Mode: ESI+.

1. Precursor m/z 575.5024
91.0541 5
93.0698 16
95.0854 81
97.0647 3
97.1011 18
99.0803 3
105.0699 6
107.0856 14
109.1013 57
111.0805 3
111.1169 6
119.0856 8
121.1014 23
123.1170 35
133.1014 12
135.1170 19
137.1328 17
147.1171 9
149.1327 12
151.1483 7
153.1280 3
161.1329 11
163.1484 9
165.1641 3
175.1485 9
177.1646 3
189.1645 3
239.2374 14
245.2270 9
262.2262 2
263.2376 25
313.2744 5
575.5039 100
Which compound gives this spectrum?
Likely formula C37H68O5 ([M+H-H2O]+, ion C37H67O4+). Likely class: Glycerolipids. Retention 1648 s.
Peak formulas, by exact mass: 91.0541 C7H7+; 93.0698 C7H9+; 95.0854 C7H11+; 97.0647 C6H9O+; 97.1011 C7H13+; 105.0699 C8H9+; 107.0856 C8H11+; 109.1013 C8H13+; 111.1169 C8H15+; 119.0856 C9H11+; 121.1014 C9H13+; 123.1170 C9H15+; 133.1014 C10H13+; 135.1170 C10H15+; 137.1328 C10H17+; 147.1171 C11H15+; 149.1327 C11H17+; 151.1483 C11H19+; 161.1329 C12H17+; 163.1484 C12H19+; 175.1485 C13H19+; 189.1645 C14H21+; 239.2374 C16H31O+; 245.2270 C18H29+; 263.2376 C18H31O+; 313.2744 C19H37O3+; 575.5039 C37H67O4+ (precursor)

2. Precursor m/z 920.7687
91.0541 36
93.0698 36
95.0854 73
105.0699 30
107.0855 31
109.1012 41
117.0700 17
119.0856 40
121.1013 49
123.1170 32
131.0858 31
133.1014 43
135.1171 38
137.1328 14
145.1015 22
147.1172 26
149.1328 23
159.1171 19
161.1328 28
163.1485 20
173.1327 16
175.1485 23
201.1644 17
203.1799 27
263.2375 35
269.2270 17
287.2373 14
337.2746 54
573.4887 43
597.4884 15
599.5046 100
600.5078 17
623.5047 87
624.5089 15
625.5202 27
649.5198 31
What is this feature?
Level 3: TG 56:8 | C59H98O6 | [M+NH4]+. Retention 1602 s.
Peak formulas, by exact mass: 91.0541 C7H7+; 93.0698 C7H9+; 95.0854 C7H11+; 105.0699 C8H9+; 107.0855 C8H11+; 109.1012 C8H13+; 117.0700 C9H9+; 119.0856 C9H11+; 121.1013 C9H13+; 123.1170 C9H15+; 131.0858 C10H11+; 133.1014 C10H13+; 135.1171 C10H15+; 137.1328 C10H17+; 145.1015 C11H13+; 147.1172 C11H15+; 149.1328 C11H17+; 159.1171 C12H15+; 161.1328 C12H17+; 163.1485 C12H19+; 173.1327 C13H17+; 175.1485 C13H19+; 201.1644 C15H21+; 203.1799 C15H23+; 263.2375 C18H31O+; 269.2270 C20H29+; 287.2373 C20H31O+; 337.2746 C21H37O3+; 573.4887 C37H65O4+; 597.4884 C39H65O4+; 599.5046 C39H67O4+; 623.5047 C41H67O4+; 625.5202 C41H69O4+; 649.5198 C43H69O4+

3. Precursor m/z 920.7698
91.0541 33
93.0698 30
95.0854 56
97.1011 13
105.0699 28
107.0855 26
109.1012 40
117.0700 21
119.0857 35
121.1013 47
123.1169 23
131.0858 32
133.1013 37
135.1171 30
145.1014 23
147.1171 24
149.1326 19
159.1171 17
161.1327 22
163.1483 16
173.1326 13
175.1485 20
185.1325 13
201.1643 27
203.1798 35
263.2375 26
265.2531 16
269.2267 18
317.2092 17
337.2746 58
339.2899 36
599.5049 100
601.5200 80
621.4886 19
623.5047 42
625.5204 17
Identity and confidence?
Level 3: TG 56:8 | C59H98O6 | [M+NH4]+. Retention 1610 s.
Peak formulas, by exact mass: 91.0541 C7H7+; 93.0698 C7H9+; 95.0854 C7H11+; 97.1011 C7H13+; 105.0699 C8H9+; 107.0855 C8H11+; 109.1012 C8H13+; 117.0700 C9H9+; 119.0857 C9H11+; 121.1013 C9H13+; 123.1169 C9H15+; 131.0858 C10H11+; 133.1013 C10H13+; 135.1171 C10H15+; 145.1014 C11H13+; 147.1171 C11H15+; 149.1326 C11H17+; 159.1171 C12H15+; 161.1327 C12H17+; 163.1483 C12H19+; 173.1326 C13H17+; 175.1485 C13H19+; 185.1325 C14H17+; 201.1643 C15H21+; 203.1798 C15H23+; 263.2375 C18H31O+; 265.2531 C18H33O+; 269.2267 C20H29+; 337.2746 C21H37O3+; 339.2899 C21H39O3+; 599.5049 C39H67O4+; 601.5200 C39H69O4+; 621.4886 C41H65O4+; 623.5047 C41H67O4+; 625.5204 C41H69O4+

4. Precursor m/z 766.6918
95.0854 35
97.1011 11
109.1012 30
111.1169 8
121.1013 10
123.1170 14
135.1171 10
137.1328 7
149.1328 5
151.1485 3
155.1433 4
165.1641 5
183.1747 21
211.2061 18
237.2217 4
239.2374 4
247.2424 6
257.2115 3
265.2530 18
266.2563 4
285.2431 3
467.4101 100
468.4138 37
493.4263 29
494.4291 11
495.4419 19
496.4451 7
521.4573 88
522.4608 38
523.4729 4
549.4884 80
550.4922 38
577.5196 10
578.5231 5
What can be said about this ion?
triacylglycerol; TG 44:1; C47H88O6; [M+NH4]+. Retention 1598 s.
Peak formulas, by exact mass: 95.0854 C7H11+; 97.1011 C7H13+; 109.1012 C8H13+; 111.1169 C8H15+; 121.1013 C9H13+; 123.1170 C9H15+; 135.1171 C10H15+; 137.1328 C10H17+; 149.1328 C11H17+; 165.1641 C12H21+; 183.1747 C12H23O+; 211.2061 C14H27O+; 239.2374 C16H31O+; 247.2424 C18H31+; 265.2530 C18H33O+; 467.4101 C29H55O4+; 493.4263 C31H57O4+; 495.4419 C31H59O4+; 521.4573 C33H61O4+; 549.4884 C35H65O4+; 577.5196 C37H69O4+ (loss of C10H23NO2)

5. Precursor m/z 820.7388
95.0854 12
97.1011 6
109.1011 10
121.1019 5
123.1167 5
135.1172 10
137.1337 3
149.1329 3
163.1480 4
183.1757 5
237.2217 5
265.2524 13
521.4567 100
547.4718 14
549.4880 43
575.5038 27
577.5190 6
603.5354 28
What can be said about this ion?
[M+NH4]+ of TG 48:2, C51H94O6 (rule-based lipid annotation). Retention 1631 s.
Peak formulas, by exact mass: 95.0854 C7H11+; 97.1011 C7H13+; 109.1011 C8H13+; 121.1019 C9H13+; 123.1167 C9H15+; 135.1172 C10H15+; 163.1480 C12H19+; 237.2217 C16H29O+; 265.2524 C18H33O+; 521.4567 C33H61O4+; 547.4718 C35H63O4+; 549.4880 C35H65O4+; 575.5038 C37H67O4+; 577.5190 C37H69O4+; 603.5354 C39H71O4+

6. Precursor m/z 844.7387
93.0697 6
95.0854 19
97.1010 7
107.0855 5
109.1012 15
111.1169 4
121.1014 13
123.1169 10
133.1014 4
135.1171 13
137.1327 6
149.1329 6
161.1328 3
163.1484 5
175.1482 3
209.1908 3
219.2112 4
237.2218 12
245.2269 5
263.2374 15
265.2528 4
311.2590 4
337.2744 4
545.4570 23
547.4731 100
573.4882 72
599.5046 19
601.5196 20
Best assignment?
triacylglycerol; TG 50:4; C53H94O6; [M+NH4]+. Retention 1606 s.
Peak formulas, by exact mass: 93.0697 C7H9+; 95.0854 C7H11+; 97.1010 C7H13+; 107.0855 C8H11+; 109.1012 C8H13+; 111.1169 C8H15+; 121.1014 C9H13+; 123.1169 C9H15+; 135.1171 C10H15+; 137.1327 C10H17+; 149.1329 C11H17+; 163.1484 C12H19+; 237.2218 C16H29O+; 245.2269 C18H29+; 263.2374 C18H31O+; 265.2528 C18H33O+; 337.2744 C21H37O3+; 545.4570 C35H61O4+; 547.4731 C35H63O4+; 573.4882 C37H65O4+; 599.5046 C39H67O4+; 601.5196 C39H69O4+

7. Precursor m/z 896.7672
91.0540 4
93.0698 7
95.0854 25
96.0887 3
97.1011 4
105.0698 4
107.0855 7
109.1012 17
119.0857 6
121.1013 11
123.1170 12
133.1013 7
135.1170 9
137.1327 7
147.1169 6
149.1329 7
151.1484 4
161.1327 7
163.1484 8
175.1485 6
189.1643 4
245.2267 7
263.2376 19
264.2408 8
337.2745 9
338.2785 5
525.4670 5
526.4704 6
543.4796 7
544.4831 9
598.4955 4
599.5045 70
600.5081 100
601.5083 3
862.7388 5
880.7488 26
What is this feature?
Lipid: TG 54:6 (C57H98O6, [M+NH4]+). Retention 1612 s.
Peak formulas, by exact mass: 91.0540 C7H7+; 93.0698 C7H9+; 95.0854 C7H11+; 97.1011 C7H13+; 105.0698 C8H9+; 107.0855 C8H11+; 109.1012 C8H13+; 119.0857 C9H11+; 121.1013 C9H13+; 123.1170 C9H15+; 133.1013 C10H13+; 135.1170 C10H15+; 137.1327 C10H17+; 147.1169 C11H15+; 149.1329 C11H17+; 161.1327 C12H17+; 163.1484 C12H19+; 175.1485 C13H19+; 245.2267 C18H29+; 263.2376 C18H31O+; 337.2745 C21H37O3+; 525.4670 C36H61O2+; 543.4796 C36H63O3+; 599.5045 C39H67O4+; 880.7488 C57H100O6+•

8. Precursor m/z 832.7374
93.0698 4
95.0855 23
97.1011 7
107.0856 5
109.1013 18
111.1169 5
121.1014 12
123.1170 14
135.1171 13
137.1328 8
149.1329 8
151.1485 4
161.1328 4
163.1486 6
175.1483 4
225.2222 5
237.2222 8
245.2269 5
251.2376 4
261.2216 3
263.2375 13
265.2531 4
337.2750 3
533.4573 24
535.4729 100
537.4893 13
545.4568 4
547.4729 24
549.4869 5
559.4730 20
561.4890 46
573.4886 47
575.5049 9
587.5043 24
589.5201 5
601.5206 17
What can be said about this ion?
Lipid: TG 49:3 (C52H94O6, [M+NH4]+). Retention 1622 s.
Peak formulas, by exact mass: 93.0698 C7H9+; 95.0855 C7H11+; 97.1011 C7H13+; 107.0856 C8H11+; 109.1013 C8H13+; 111.1169 C8H15+; 121.1014 C9H13+; 123.1170 C9H15+; 135.1171 C10H15+; 137.1328 C10H17+; 149.1329 C11H17+; 161.1328 C12H17+; 163.1486 C12H19+; 225.2222 C15H29O+; 237.2222 C16H29O+; 245.2269 C18H29+; 251.2376 C17H31O+; 263.2375 C18H31O+; 533.4573 C34H61O4+; 535.4729 C34H63O4+; 537.4893 C34H65O4+; 545.4568 C35H61O4+; 547.4729 C35H63O4+; 549.4869 C35H65O4+; 559.4730 C36H63O4+; 561.4890 C36H65O4+; 573.4886 C37H65O4+; 575.5049 C37H67O4+; 587.5043 C38H67O4+; 589.5201 C38H69O4+; 601.5206 C39H69O4+

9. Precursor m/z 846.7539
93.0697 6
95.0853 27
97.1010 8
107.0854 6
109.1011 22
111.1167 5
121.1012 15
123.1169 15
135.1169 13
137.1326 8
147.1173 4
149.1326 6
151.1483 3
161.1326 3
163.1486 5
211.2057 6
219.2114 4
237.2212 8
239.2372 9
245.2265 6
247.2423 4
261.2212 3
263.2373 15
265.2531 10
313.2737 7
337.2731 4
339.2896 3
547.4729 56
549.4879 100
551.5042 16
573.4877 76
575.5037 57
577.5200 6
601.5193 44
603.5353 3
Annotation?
triacylglycerol; TG 50:3; C53H96O6; [M+NH4]+. Retention 1643 s.
Peak formulas, by exact mass: 93.0697 C7H9+; 95.0853 C7H11+; 97.1010 C7H13+; 107.0854 C8H11+; 109.1011 C8H13+; 111.1167 C8H15+; 121.1012 C9H13+; 123.1169 C9H15+; 135.1169 C10H15+; 137.1326 C10H17+; 149.1326 C11H17+; 163.1486 C12H19+; 211.2057 C14H27O+; 219.2114 C16H27+; 237.2212 C16H29O+; 239.2372 C16H31O+; 245.2265 C18H29+; 263.2373 C18H31O+; 265.2531 C18H33O+; 313.2737 C19H37O3+; 547.4729 C35H63O4+; 549.4879 C35H65O4+; 551.5042 C35H67O4+; 573.4877 C37H65O4+; 575.5037 C37H67O4+; 577.5200 C37H69O4+; 601.5193 C39H69O4+

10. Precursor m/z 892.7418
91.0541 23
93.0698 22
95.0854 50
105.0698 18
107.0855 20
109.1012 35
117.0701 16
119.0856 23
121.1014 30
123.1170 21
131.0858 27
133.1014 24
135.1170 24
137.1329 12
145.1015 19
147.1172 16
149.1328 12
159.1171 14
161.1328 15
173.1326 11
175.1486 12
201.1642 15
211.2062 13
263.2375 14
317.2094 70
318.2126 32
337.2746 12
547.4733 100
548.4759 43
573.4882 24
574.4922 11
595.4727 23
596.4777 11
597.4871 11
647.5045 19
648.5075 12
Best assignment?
[M+NH4]+ of TG 54:8, C57H94O6 (rule-based lipid annotation). Retention 1586 s.
Peak formulas, by exact mass: 91.0541 C7H7+; 93.0698 C7H9+; 95.0854 C7H11+; 105.0698 C8H9+; 107.0855 C8H11+; 109.1012 C8H13+; 117.0701 C9H9+; 119.0856 C9H11+; 121.1014 C9H13+; 123.1170 C9H15+; 131.0858 C10H11+; 133.1014 C10H13+; 135.1170 C10H15+; 137.1329 C10H17+; 145.1015 C11H13+; 147.1172 C11H15+; 149.1328 C11H17+; 159.1171 C12H15+; 161.1328 C12H17+; 173.1326 C13H17+; 175.1486 C13H19+; 201.1642 C15H21+; 211.2062 C14H27O+; 263.2375 C18H31O+; 337.2746 C21H37O3+; 547.4733 C35H63O4+; 573.4882 C37H65O4+; 595.4727 C39H63O4+; 597.4871 C39H65O4+; 647.5045 C43H67O4+

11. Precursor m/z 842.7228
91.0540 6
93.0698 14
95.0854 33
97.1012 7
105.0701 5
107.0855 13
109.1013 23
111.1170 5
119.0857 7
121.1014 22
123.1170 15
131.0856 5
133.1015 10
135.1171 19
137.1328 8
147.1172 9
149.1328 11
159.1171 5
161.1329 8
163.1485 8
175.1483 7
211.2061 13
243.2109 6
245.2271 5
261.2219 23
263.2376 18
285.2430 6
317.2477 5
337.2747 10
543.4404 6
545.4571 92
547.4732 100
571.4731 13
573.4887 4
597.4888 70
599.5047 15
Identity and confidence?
Lipid: TG 50:5 (C53H92O6, [M+NH4]+). Only the total of carbons and double bonds is known. Retention 1584 s.
Peak formulas, by exact mass: 91.0540 C7H7+; 93.0698 C7H9+; 95.0854 C7H11+; 97.1012 C7H13+; 105.0701 C8H9+; 107.0855 C8H11+; 109.1013 C8H13+; 111.1170 C8H15+; 119.0857 C9H11+; 121.1014 C9H13+; 123.1170 C9H15+; 131.0856 C10H11+; 133.1015 C10H13+; 135.1171 C10H15+; 137.1328 C10H17+; 147.1172 C11H15+; 149.1328 C11H17+; 159.1171 C12H15+; 161.1329 C12H17+; 163.1485 C12H19+; 175.1483 C13H19+; 211.2061 C14H27O+; 243.2109 C18H27+; 245.2271 C18H29+; 261.2219 C18H29O+; 263.2376 C18H31O+; 285.2430 C17H33O3+; 317.2477 C21H33O2+; 337.2747 C21H37O3+; 543.4404 C35H59O4+; 545.4571 C35H61O4+; 547.4732 C35H63O4+; 571.4731 C37H63O4+; 573.4887 C37H65O4+; 597.4888 C39H65O4+; 599.5047 C39H67O4+

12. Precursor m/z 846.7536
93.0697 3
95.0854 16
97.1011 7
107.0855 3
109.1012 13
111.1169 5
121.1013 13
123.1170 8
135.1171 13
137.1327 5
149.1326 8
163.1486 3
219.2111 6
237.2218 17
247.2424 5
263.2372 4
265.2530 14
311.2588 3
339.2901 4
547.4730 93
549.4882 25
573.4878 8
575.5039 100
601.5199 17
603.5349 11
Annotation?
Level 3: TG 50:3 | C53H96O6 | [M+NH4]+. Retention 1633 s.
Peak formulas, by exact mass: 95.0854 C7H11+; 97.1011 C7H13+; 109.1012 C8H13+; 111.1169 C8H15+; 121.1013 C9H13+; 123.1170 C9H15+; 135.1171 C10H15+; 137.1327 C10H17+; 149.1326 C11H17+; 219.2111 C16H27+; 237.2218 C16H29O+; 247.2424 C18H31+; 265.2530 C18H33O+; 547.4730 C35H63O4+; 549.4882 C35H65O4+; 573.4878 C37H65O4+; 575.5039 C37H67O4+; 601.5199 C39H69O4+; 603.5349 C39H71O4+

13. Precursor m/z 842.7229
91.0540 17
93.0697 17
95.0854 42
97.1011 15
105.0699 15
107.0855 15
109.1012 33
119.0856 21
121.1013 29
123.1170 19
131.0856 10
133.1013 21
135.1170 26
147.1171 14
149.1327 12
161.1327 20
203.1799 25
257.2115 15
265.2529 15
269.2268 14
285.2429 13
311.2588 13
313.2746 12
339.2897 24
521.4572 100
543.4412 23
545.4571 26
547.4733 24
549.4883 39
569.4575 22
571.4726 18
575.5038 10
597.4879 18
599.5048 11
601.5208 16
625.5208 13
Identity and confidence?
Level 3: TG 50:5 | C53H92O6 | [M+NH4]+. Retention 1595 s.
Peak formulas, by exact mass: 91.0540 C7H7+; 93.0697 C7H9+; 95.0854 C7H11+; 97.1011 C7H13+; 105.0699 C8H9+; 107.0855 C8H11+; 109.1012 C8H13+; 119.0856 C9H11+; 121.1013 C9H13+; 123.1170 C9H15+; 131.0856 C10H11+; 133.1013 C10H13+; 135.1170 C10H15+; 147.1171 C11H15+; 149.1327 C11H17+; 161.1327 C12H17+; 203.1799 C15H23+; 257.2115 C15H29O3+; 265.2529 C18H33O+; 269.2268 C20H29+; 285.2429 C17H33O3+; 311.2588 C19H35O3+; 313.2746 C19H37O3+; 339.2897 C21H39O3+; 521.4572 C33H61O4+; 543.4412 C35H59O4+; 545.4571 C35H61O4+; 547.4733 C35H63O4+; 549.4883 C35H65O4+; 569.4575 C37H61O4+; 571.4726 C37H63O4+; 575.5038 C37H67O4+; 597.4879 C39H65O4+; 599.5048 C39H67O4+; 601.5208 C39H69O4+; 625.5208 C41H69O4+

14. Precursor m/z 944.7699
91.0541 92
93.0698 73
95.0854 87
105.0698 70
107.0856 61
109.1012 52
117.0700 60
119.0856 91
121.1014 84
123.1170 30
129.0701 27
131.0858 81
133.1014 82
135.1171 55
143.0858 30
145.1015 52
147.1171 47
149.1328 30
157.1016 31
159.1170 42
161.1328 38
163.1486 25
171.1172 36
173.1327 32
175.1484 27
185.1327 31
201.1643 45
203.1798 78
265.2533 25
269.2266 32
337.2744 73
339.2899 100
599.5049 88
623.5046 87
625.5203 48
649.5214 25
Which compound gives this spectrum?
Level 3: TG 58:10 | C61H98O6 | [M+NH4]+. Retention 1601 s.
Peak formulas, by exact mass: 91.0541 C7H7+; 93.0698 C7H9+; 95.0854 C7H11+; 105.0698 C8H9+; 107.0856 C8H11+; 109.1012 C8H13+; 117.0700 C9H9+; 119.0856 C9H11+; 121.1014 C9H13+; 123.1170 C9H15+; 129.0701 C10H9+; 131.0858 C10H11+; 133.1014 C10H13+; 135.1171 C10H15+; 143.0858 C11H11+; 145.1015 C11H13+; 147.1171 C11H15+; 149.1328 C11H17+; 157.1016 C12H13+; 159.1170 C12H15+; 161.1328 C12H17+; 163.1486 C12H19+; 171.1172 C13H15+; 173.1327 C13H17+; 175.1484 C13H19+; 185.1327 C14H17+; 201.1643 C15H21+; 203.1798 C15H23+; 265.2533 C18H33O+; 269.2266 C20H29+; 337.2744 C21H37O3+; 339.2899 C21H39O3+; 599.5049 C39H67O4+; 623.5046 C41H67O4+; 625.5203 C41H69O4+; 649.5214 C43H69O4+

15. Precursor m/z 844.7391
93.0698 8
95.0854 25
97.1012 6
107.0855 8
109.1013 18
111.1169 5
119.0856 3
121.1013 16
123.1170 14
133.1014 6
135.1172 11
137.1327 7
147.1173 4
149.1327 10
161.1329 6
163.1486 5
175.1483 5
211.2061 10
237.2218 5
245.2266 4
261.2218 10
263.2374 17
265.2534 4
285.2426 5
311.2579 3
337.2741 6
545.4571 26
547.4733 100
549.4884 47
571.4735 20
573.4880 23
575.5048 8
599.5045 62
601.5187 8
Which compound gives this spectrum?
Level 3: TG 50:4 | C53H94O6 | [M+NH4]+. Only the total of carbons and double bonds is known. Retention 1614 s.
Peak formulas, by exact mass: 93.0698 C7H9+; 95.0854 C7H11+; 97.1012 C7H13+; 107.0855 C8H11+; 109.1013 C8H13+; 111.1169 C8H15+; 121.1013 C9H13+; 123.1170 C9H15+; 133.1014 C10H13+; 135.1172 C10H15+; 137.1327 C10H17+; 147.1173 C11H15+; 149.1327 C11H17+; 161.1329 C12H17+; 163.1486 C12H19+; 175.1483 C13H19+; 211.2061 C14H27O+; 237.2218 C16H29O+; 261.2218 C18H29O+; 263.2374 C18H31O+; 265.2534 C18H33O+; 285.2426 C17H33O3+; 337.2741 C21H37O3+; 545.4571 C35H61O4+; 547.4733 C35H63O4+; 549.4884 C35H65O4+; 571.4735 C37H63O4+; 573.4880 C37H65O4+; 575.5048 C37H67O4+; 599.5045 C39H67O4+; 601.5187 C39H69O4+

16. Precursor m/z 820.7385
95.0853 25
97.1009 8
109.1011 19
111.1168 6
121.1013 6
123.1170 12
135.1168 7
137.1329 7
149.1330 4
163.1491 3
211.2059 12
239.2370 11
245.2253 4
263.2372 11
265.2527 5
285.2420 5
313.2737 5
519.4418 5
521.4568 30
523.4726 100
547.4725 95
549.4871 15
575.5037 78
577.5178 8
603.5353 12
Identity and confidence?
triacylglycerol; TG 48:2; C51H94O6; [M+NH4]+. Retention 1641 s.
Peak formulas, by exact mass: 95.0853 C7H11+; 97.1009 C7H13+; 109.1011 C8H13+; 111.1168 C8H15+; 121.1013 C9H13+; 123.1170 C9H15+; 135.1168 C10H15+; 137.1329 C10H17+; 149.1330 C11H17+; 211.2059 C14H27O+; 239.2370 C16H31O+; 263.2372 C18H31O+; 265.2527 C18H33O+; 285.2420 C17H33O3+; 313.2737 C19H37O3+; 519.4418 C33H59O4+; 521.4568 C33H61O4+; 523.4726 C33H63O4+; 547.4725 C35H63O4+; 549.4871 C35H65O4+; 575.5037 C37H67O4+; 577.5178 C37H69O4+; 603.5353 C39H71O4+

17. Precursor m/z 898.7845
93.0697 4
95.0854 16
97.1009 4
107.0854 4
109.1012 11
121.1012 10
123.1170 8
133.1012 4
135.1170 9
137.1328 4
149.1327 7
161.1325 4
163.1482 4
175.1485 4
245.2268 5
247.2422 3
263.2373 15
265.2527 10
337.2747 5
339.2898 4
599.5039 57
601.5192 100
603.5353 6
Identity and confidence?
Level 3: TG 54:5 | C57H100O6 | [M+NH4]+. Retention 1643 s.
Peak formulas, by exact mass: 93.0697 C7H9+; 95.0854 C7H11+; 97.1009 C7H13+; 107.0854 C8H11+; 109.1012 C8H13+; 121.1012 C9H13+; 123.1170 C9H15+; 135.1170 C10H15+; 149.1327 C11H17+; 163.1482 C12H19+; 245.2268 C18H29+; 263.2373 C18H31O+; 265.2527 C18H33O+; 337.2747 C21H37O3+; 599.5039 C39H67O4+; 601.5192 C39H69O4+; 603.5353 C39H71O4+

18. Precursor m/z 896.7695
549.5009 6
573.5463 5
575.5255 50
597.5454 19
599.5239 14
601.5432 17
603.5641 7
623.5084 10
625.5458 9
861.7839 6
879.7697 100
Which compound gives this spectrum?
Composition C57H102NO6+; not identified further. Likely class: Glycerolipids. Retention 1629 s.
Peak formulas, by exact mass: 573.5463 C35H73O5+; 575.5255 C34H71O6+; 597.5454 C37H73O5+; 599.5239 C36H71O6+; 601.5432 C39H71NO3+•; 879.7697 C57H101NO5+•

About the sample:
MS platform: LTQ Velos ETD
Run type: pooled QC
Method: LC-MS/MS lipidomics positive mode
Dataset: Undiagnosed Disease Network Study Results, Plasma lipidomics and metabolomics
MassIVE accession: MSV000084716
